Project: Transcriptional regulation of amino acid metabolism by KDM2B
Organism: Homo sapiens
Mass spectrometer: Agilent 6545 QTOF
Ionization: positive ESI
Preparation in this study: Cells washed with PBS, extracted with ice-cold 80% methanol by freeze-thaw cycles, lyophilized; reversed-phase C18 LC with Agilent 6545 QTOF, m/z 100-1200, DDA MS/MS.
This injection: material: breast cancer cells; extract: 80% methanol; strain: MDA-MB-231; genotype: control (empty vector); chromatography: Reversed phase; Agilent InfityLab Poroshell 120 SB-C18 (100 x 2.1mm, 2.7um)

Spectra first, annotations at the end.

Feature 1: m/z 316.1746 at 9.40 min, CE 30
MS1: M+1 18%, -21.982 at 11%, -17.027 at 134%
  57.071, 6 <C4H9+>
  58.066, 7
  68.050, 5
  69.034, 54 <C4H5O+>
  71.086, 10 <C5H11+>
  75.026, 6
  83.049, 10 <C5H7O+>
  85.029, 14 <C4H5O2+>
  87.044, 9 <C4H7O2+>
  88.076, 5
  95.086, 7 <C7H11+>
  97.065, 7 <C6H9O+>
  99.044, 6 <C5H7O2+>
  103.040, 6 <C4H7O3+>
  107.086, 11 <C8H11+>
  109.065, 7 <C7H9O+>
  111.044, 22 <C6H7O2+>
  113.060, 13 <C6H9O2+>
  129.055, 67 <C6H9O3+>
  135.080, 100 <C9H11O+>
  139.075, 8 <C8H11O2+>
  147.065, 26 <C6H11O4+>
  165.077, 30 <C6H13O5+>
  193.124, 9 <C12H17O2+>
  221.117, 11 <C13H17O3+>
  235.132, 6
  239.128, 18 <C13H19O4+>
  281.137, 8
Feature 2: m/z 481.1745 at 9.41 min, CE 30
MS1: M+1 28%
  70.049, 10
  84.045, 6 <C4H6NO+>
  101.072, 9 <C4H9N2O+>
  102.056, 7 <C4H8NO2+>
  120.081, 5 <C8H10N+>
  130.051, 41 <C5H8NO3+>
  147.077, 100 <C5H11N2O3+>
  148.077, 7 <C9H10NO+>
  160.043, 24 <C6H10NO2S+>
  176.071, 19 <C10H10NO2+>
  217.064, 16
  220.042, 4
  335.108, 3
Feature 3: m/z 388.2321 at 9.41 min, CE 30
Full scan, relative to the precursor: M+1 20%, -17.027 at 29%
  73.029, 30 <C3H5O2+>
  88.076, 23 <C4H10NO+>
  89.060, 100 <C4H9O2+>
  97.065, 11 <C6H9O+>
  109.066, 9 <C7H9O+>
  115.076, 11 <C6H11O2+>
  123.080, 10 <C8H11O+>
  129.055, 9 <C6H9O3+>
  133.086, 71 <C6H13O3+>
  149.023, 12 <C8H5O3+>
  167.107, 11 <C10H15O2+>
  169.086, 41 <C9H13O3+>
  177.113, 12 <C8H17O4+>
  275.102, 40 <C11H17NO7+•>
  329.042, 9
Feature 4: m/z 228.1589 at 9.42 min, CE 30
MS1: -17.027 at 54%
  69.071, 12 <C5H9+>
  81.071, 8 <C6H9+>
  86.097, 10
  88.076, 8
  93.071, 11 <C7H9+>
  95.086, 21 <C7H11+>
  97.065, 14 <C6H9O+>
  105.035, 15 <C7H5O+>
  107.086, 16 <C8H11+>
  109.066, 30 <C7H9O+>
  113.060, 19 <C6H9O2+>
  119.085, 8 <C9H11+>
  121.102, 15 <C9H13+>
  123.080, 27 <C8H11O+>
  133.101, 14 <C10H13+>
  135.080, 15 <C9H11O+>
  147.117, 100 <C11H15+>
  149.134, 8 <C11H17+>
  151.112, 16 <C10H15O+>
  157.102, 8 <C12H13+>
  163.113, 13 <C11H15O+>
  165.127, 60 <C11H17O+>
  169.087, 13 <C9H13O3+>
  175.111, 35 <C12H15O+>
  193.123, 60 <C12H17O2+>
  198.092, 70
  210.151, 8
  211.134, 18 <C12H19O3+>
Feature 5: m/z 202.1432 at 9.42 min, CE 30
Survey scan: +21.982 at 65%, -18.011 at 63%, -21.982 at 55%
  57.071, 5 <C4H9+>
  60.915, 3
  69.071, 4 <C5H9+>
  81.071, 7 <C6H9+>
  83.086, 6 <C6H11+>
  86.097, 7 <C5H12N+>
  95.086, 6 <C7H11+>
  97.102, 7 <C7H13+>
  107.086, 5 <C8H11+>
  111.081, 4 <C7H11O+>
  113.060, 5 <C6H9O2+>
  113.901, 3
  114.055, 10 <C5H8NO2+>
  119.086, 4 <C9H11+>
  121.102, 26 <C9H13+>
  123.080, 5 <C8H11O+>
  126.956, 3
  137.096, 7 <C9H13O+>
  138.128, 9 <C9H16N+>
  139.112, 26 <C9H15O+>
  149.096, 7 <C10H13O+>
  156.139, 14 <C9H18NO+>
  161.097, 6
  166.124, 13 <C10H16NO+>
  167.107, 8 <C10H15O2+>
  184.133, 100 <C10H18NO2+>
  185.116, 3
Feature 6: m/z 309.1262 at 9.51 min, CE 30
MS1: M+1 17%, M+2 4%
  59.061, 5 <C2H7N2+>
  91.055, 3
  100.040, 7 <C4H6NO2+>
  128.053, 36 <C6H10NS+>
  136.076, 14 <C8H10NO+>
  146.064, 7 <C6H12NOS+>
  174.059, 100 <C7H12NO2S+>
  177.102, 16
  263.121, 19 <C14H19N2OS+>
  309.128, 29 <precursor>
Feature 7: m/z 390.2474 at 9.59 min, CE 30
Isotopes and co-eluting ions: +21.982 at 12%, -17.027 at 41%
  88.076, 16
  97.065, 24 <C6H9O+>
  99.044, 17 <C5H7O2+>
  101.060, 18 <C5H9O2+>
  109.066, 32 <C7H9O+>
  111.081, 25 <C7H11O+>
  113.060, 42 <C6H9O2+>
  115.076, 13 <C6H11O2+>
  123.082, 22 <C8H11O+>
  125.097, 14 <C8H13O+>
  139.075, 11 <C8H11O2+>
  149.023, 87
  153.092, 18 <C9H13O2+>
  169.086, 100 <C9H13O3+>
  170.115, 12
  171.100, 25
  191.106, 12
  211.134, 11 <C12H19O3+>
  287.326, 12
  291.685, 11
  298.967, 12
  339.355, 10
Feature 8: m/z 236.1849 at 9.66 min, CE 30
  57.071, 16 <C4H9+>
  58.066, 7 <C3H8N+>
  73.066, 26 <C4H9O+>
  86.097, 100 <C5H12N+>
  87.100, 11
  89.060, 43 <C4H9O2+>
  101.060, 25 <C5H9O2+>
  109.066, 8 <C7H9O+>
  121.101, 10 <C9H13+>
  123.080, 10 <C8H11O+>
  137.095, 10
  149.023, 75
  155.108, 10 <C9H15O2+>
  159.066, 15
  179.106, 34
  190.125, 9
  191.143, 12
  217.197, 8
Feature 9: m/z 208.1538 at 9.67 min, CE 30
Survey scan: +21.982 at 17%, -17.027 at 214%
  73.066, 71 <C4H9O+>
  101.060, 100 <C5H9O2+>
  121.102, 4
  131.107, 6 <C7H15O2+>
  143.959, 3
  149.059, 10
  161.969, 4
  163.111, 3
Feature 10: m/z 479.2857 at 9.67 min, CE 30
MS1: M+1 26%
  58.066, 3
  72.082, 15 <C4H10N+>
  120.081, 100 <C8H10N+>
  121.085, 5
  128.108, 6 <C7H14NO+>
  132.102, 3
  140.144, 4 <C9H18N+>
  173.129, 16 <C8H17N2O2+>
  183.112, 13
  201.122, 8
  221.129, 17 <C12H17N2O2+>
  231.114, 3
  233.164, 3
  249.125, 8 <C13H17N2O3+>
  279.171, 26 <C15H23N2O3+>
  330.183, 3
Feature 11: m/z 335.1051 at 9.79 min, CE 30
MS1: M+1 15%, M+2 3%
  87.027, 9 <C4H7S+>
  115.021, 7 <C5H7OS+>
  203.082, 100 <C11H11N2O2+>
  204.085, 7
Feature 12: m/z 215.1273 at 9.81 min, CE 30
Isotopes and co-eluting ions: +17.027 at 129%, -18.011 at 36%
  53.039, 17 <C4H5+>
  57.071, 19 <C4H9+>
  74.097, 9
  88.076, 7
  95.086, 19 <C7H11+>
  97.065, 48 <C6H9O+>
  99.044, 10 <C5H7O2+>
  105.045, 7
  109.101, 51 <C8H13+>
  111.044, 6 <C6H7O2+>
  113.060, 31 <C6H9O2+>
  119.086, 15 <C9H11+>
  121.029, 13
  123.080, 65 <C8H11O+>
  137.096, 100 <C9H13O+>
  141.000, 98
  142.003, 13
  151.112, 9 <C10H15O+>
  155.108, 19 <C9H15O2+>
  158.026, 50
  159.030, 6
  165.090, 42
  169.122, 47 <C10H17O2+>
  171.149, 13
  179.106, 10
  197.117, 11 <C11H17O3+>
  201.114, 10
  215.129, 17 <precursor>
Feature 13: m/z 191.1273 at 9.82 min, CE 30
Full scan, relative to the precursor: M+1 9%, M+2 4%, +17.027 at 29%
  59.050, 4 <C3H7O+>
  73.066, 100 <C4H9O+>
  101.060, 63 <C5H9O2+>
  113.964, 3
  128.951, 6
  145.967, 3
Feature 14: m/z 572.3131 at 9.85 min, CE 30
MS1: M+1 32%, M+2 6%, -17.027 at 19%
  86.061, 5 <C4H8NO+>
  114.055, 7 <C5H8NO2+>
  142.050, 3
  160.060, 100 <C6H10NO4+>
  161.063, 3
Feature 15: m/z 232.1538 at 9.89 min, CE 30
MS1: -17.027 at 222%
  57.071, 10 <C4H9+>
  93.071, 6 <C7H9+>
  95.086, 10 <C7H11+>
  97.065, 16 <C6H9O+>
  99.044, 7 <C5H7O2+>
  107.087, 7 <C8H11+>
  109.101, 19 <C8H13+>
  113.060, 14 <C6H9O2+>
  125.097, 8 <C8H13O+>
  133.101, 37 <C10H13+>
  137.096, 22 <C9H13O+>
  141.001, 9
  151.112, 31 <C10H15O+>
  155.106, 17
  165.091, 28 <C10H13O2+>
  169.121, 37
  174.129, 41
  177.131, 14
  179.106, 20
  183.102, 10 <C10H15O3+>
  189.139, 13
  197.117, 22 <C11H17O3+>
  201.112, 18
  204.179, 10
  209.833, 6
  215.129, 100 <C11H19O4+>
Feature 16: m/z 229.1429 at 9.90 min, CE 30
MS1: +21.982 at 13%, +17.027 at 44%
  57.071, 8 <C4H9+>
  67.055, 7 <C5H7+>
  70.944, 7
  71.050, 7 <C4H7O+>
  85.065, 7 <C5H9O+>
  88.076, 24
  91.055, 7 <C7H7+>
  95.086, 22 <C7H11+>
  96.996, 12
  99.082, 11 <C6H11O+>
  107.086, 11 <C8H11+>
  109.101, 37 <C8H13+>
  113.060, 10 <C6H9O2+>
  123.080, 22 <C8H11O+>
  127.076, 7 <C7H11O2+>
  133.101, 99 <C10H13+>
  137.096, 14 <C9H13O+>
  151.112, 70 <C10H15O+>
  153.056, 8
  158.193, 9
  161.097, 28 <C11H13O+>
  165.091, 7 <C10H13O2+>
  169.087, 25 <C9H13O3+>
  179.107, 37 <C11H15O2+>
  193.121, 8
  197.117, 17 <C11H17O3+>
  212.164, 8
  215.129, 100 <C11H19O4+>
Feature 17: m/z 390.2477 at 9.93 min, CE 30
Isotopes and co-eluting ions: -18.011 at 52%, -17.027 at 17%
  52.979, 10
  54.024, 10
  71.086, 19 <C5H11+>
  72.928, 10
  83.959, 9
  88.076, 28
  89.060, 16 <C4H9O2+>
  97.065, 19 <C6H9O+>
  99.044, 12 <C5H7O2+>
  100.113, 10
  101.060, 16 <C5H9O2+>
  109.066, 20 <C7H9O+>
  111.044, 13 <C6H7O2+>
  113.060, 21 <C6H9O2+>
  123.080, 43 <C8H11O+>
  127.076, 12 <C7H11O2+>
  149.023, 100 <C8H5O3+>
  153.092, 13 <C9H13O2+>
  158.117, 29 <C8H16NO2+>
  167.107, 12 <C10H15O2+>
  169.087, 42 <C9H13O3+>
  193.121, 14
Feature 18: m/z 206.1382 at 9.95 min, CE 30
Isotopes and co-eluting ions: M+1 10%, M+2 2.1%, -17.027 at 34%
  83.086, 4 <C6H11+>
  97.102, 16 <C7H13+>
  107.086, 5 <C8H11+>
  116.053, 7
  125.096, 44 <C8H13O+>
  128.951, 3
  135.082, 3
  143.108, 4 <C8H15O2+>
  145.967, 4
  153.092, 5 <C9H13O2+>
  171.102, 41 <C9H15O3+>
  177.956, 8
  189.112, 100 <C9H17O4+>
  190.115, 4
  191.973, 4
  203.128, 4
Feature 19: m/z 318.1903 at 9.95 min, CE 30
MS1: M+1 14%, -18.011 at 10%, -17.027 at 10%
  58.066, 15
  59.050, 11 <C3H7O+>
  70.096, 21
  83.050, 10 <C5H7O+>
  88.076, 34
  95.086, 25 <C7H11+>
  97.065, 100 <C6H9O+>
  99.044, 42 <C5H7O2+>
  101.060, 85 <C5H9O2+>
  109.101, 13 <C8H13+>
  111.044, 23 <C6H7O2+>
  113.060, 10 <C6H9O2+>
  115.075, 76 <C6H11O2+>
  123.080, 23 <C8H11O+>
  125.061, 10 <C7H9O2+>
  137.096, 23 <C9H13O+>
  140.142, 14
  143.070, 9 <C7H11O3+>
  147.080, 7 <C10H11O+>
  155.106, 8
  157.087, 9 <C8H13O3+>
  165.091, 10 <C10H13O2+>
  169.087, 10 <C9H13O3+>
  179.108, 9
  237.148, 9 <C14H21O3+>
  247.130, 8
  265.145, 10 <C15H21O4+>
  283.119, 7
Feature 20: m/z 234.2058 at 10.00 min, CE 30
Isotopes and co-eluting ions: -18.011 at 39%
  57.071, 2 <C4H9+>
  58.066, 4 <C3H8N+>
  74.061, 4 <C3H8NO+>
  86.097, 13 <C5H12N+>
  88.022, 3
  90.004, 2
  104.071, 17 <C4H10NO2+>
  116.035, 2
  122.081, 6 <C4H12NO3+>
  153.092, 2
  167.070, 2
  171.102, 3
  173.081, 2
  179.106, 4
  186.186, 21 <C11H24NO+>
  199.098, 3
  202.108, 2
  217.106, 3
  224.103, 2
  234.207, 100 <precursor>
Feature 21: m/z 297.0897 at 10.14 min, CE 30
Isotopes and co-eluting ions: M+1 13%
  58.066, 7 <C3H8N+>
  76.022, 8 <C2H6NS+>
  91.055, 45 <C7H7+>
  105.001, 3
  113.060, 3
  120.081, 100 <C8H10N+>
  121.085, 4
  122.028, 47 <C3H8NO2S+>
  123.082, 4
  133.043, 3
  148.075, 89
  149.080, 5
  161.038, 43
  169.087, 3
  176.071, 99 <C10H10NO2+>
  179.049, 12 <C5H11N2O3S+>
  279.082, 5
Feature 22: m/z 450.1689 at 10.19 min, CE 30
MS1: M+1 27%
  70.066, 13 <C4H8N+>
  116.071, 100 <C5H10NO2+>
  160.043, 19 <C6H10NO2S+>
  176.071, 8 <C10H10NO2+>
  217.063, 4

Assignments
1 (316.1746): Ion C15H26NO6+, likely [M+NH4]+ of C15H22O6; structure open.
2 (481.1745): Ion C21H29N4O7S+, likely [M+H]+ of C21H28N4O7S; structure open. Class: Carboxylic acids and derivatives.
Chance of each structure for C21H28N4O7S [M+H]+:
- 0.19 CC1(C)SC(C(NC(=O)Cc2ccccc2)C(=O)NC(CCC(N)=O)C(=O)O)NC1C(=O)O (in silico)
- 0.81 other
3 (388.2321): Best ion formula, uncertain: C19H34NO7+.
4 (228.1589): Ion C12H22NO3+, likely [M+NH4]+ of C12H18O3; structure open.
5 (202.1432): The ion is C10H20NO3+.
6 (309.1262): The ion is C15H21N2O3S+. Class: Carboxylic acids and derivatives.
7 (390.2474): The ion is C19H36NO7+.
8 (236.1849): The ion is C11H26NO4+.
9 (208.1538): Ion C9H22NO4+, likely [M+NH4]+ of C9H18O4; structure open.
Chance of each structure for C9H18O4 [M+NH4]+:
- 0.24 1-(1-methoxypropan-2-yloxy)propan-2-yl acetate, COCC(C)OCC(C)OC(C)=O
- 0.05 2-(1-methoxypropan-2-yloxy)propyl acetate, COCC(C)OC(C)COC(C)=O
- 0.05 2-(2-methoxypropoxy)propyl acetate, COC(C)COC(C)COC(C)=O
- 0.66 other
10 (479.2857): Ion C24H39N4O6+, likely [M+H]+ of C24H38N4O6; structure open. Class: Polypeptides.
11 (335.1051): Ion C16H19N2O4S+, likely [M+H]+ of C16H18N2O4S; structure open.
Chance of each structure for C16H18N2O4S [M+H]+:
- 0.34 CC(C)(S)C(N=Cc1nc(Cc2ccccc2)oc1O)C(=O)O
- 0.12 benzylpenillic acid, CC1(C)SC2C(C(=O)O)N=C(Cc3ccccc3)N2C1C(=O)O
- 0.05 CC(C)(S)C(C(=O)O)n1cc(C(=O)O)nc1Cc1ccccc1
- 0.04 Penicillin G, CC1(C)SC2C(NC(=O)Cc3ccccc3)C(=O)N2C1C(=O)O
- 0.45 other
12 (215.1273): Ion C11H19O4+, likely [M+H]+ of C11H18O4; structure open.
13 (191.1273): Ion C9H19O4+, likely [M+H]+ of C9H18O4; structure open.
Chance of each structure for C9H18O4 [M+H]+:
- 0.43 1-(1-methoxypropan-2-yloxy)propan-2-yl acetate, COCC(C)OCC(C)OC(C)=O
- 0.06 2-(1-methoxypropan-2-yloxy)propyl acetate, COCC(C)OC(C)COC(C)=O
- 0.04 2-(2-methoxypropoxy)propyl acetate, COC(C)COC(C)COC(C)=O
- 0.47 other
14 (572.3131): The ion is C22H46N5O12+. Class: Carboxylic acids and derivatives.
Chance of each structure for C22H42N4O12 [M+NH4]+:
- 0.19 [N-]=[N+]=NCCOCCOCCOCCOCCOCCOCCOCCOCCNC(=O)COCC(=O)O
- 0.81 other
15 (232.1538): Ion C11H22NO4+, likely [M+NH4]+ of C11H18O4; structure open.
16 (229.1429): Ion C12H21O4+, likely [M+H]+ of C12H20O4; structure open.
17 (390.2477): The ion is C19H36NO7+.
18 (206.1382): Ion C9H20NO4+, likely [M+NH4]+ of C9H16O4; structure open.
Chance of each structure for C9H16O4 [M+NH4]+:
- 0.27 Azelaic acid, O=C(O)CCCCCCCC(=O)O
- 0.73 other
19 (318.1903): The ion is C15H28NO6+.
20 (234.2058): The ion is C12H28NO3+. Class: Organonitrogen compounds.
Chance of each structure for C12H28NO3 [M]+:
- 0.06 CCCCCCCC[N+](CO)(CO)CCO (in silico)
- 0.05 CCCCCCCC[N+](O)(CCO)CCO (in silico)
- 0.89 other
21 (297.0897): Ion C13H17N2O4S+, likely [M+H]+ of C13H16N2O4S; structure open. Class: Carboxylic acids and derivatives.
Chance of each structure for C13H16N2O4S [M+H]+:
- 0.22 O=C(Cc1ccccc1)NCC(=O)NC(CS)C(=O)O (in silico)
- 0.78 other
22 (450.1689): The ion is C21H28N3O6S+. Class: Carboxylic acids and derivatives.
